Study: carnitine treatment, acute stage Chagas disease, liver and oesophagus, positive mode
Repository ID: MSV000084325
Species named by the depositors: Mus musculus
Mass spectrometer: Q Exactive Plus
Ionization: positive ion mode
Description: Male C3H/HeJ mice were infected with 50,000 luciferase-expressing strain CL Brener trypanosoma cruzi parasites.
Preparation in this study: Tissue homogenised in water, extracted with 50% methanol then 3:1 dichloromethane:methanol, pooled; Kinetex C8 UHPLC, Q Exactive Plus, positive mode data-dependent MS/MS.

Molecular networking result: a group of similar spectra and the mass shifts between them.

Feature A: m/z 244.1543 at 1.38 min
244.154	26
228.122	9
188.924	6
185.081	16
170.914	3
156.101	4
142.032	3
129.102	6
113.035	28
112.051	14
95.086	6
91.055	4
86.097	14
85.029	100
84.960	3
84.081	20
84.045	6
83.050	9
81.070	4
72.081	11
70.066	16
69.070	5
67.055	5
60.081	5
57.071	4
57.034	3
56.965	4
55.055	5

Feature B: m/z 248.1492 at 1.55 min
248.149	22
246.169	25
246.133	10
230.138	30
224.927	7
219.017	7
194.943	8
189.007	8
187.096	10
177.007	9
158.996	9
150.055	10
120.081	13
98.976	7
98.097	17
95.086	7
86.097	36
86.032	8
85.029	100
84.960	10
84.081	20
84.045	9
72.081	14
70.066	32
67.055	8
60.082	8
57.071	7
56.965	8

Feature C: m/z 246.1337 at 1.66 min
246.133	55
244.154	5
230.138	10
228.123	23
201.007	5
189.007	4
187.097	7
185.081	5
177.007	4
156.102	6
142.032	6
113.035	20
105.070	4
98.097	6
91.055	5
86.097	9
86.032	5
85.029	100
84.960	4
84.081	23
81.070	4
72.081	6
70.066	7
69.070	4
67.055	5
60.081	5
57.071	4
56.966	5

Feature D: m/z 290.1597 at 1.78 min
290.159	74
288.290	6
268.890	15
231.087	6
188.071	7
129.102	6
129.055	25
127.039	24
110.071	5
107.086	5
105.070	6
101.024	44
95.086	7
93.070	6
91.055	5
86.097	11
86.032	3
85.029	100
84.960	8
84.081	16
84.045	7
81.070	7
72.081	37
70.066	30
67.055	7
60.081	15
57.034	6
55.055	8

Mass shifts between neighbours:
C - A: 1.979 (+O -CH2)
D - A: 46.005 (+CH2O2)
B - C: 2.016 (+H2)

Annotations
A: Level 3: CAR 5:1 | C12H21NO4 | [M+H]+.
C: Fragments are those of a acylcarnitine. Mass fits CAR 4:1;O, C11H19NO5, as [M+H]+.
D: Fragment formulas: 101.024 C4H5O3+, 85.029 C4H5O2+. CAR 6:1;O2, C13H23NO6, [M+H]+; acylcarnitine by its class-specific fragments.
B: acylcarnitine; CAR 4:0;O; C11H21NO5; [M+H]+.
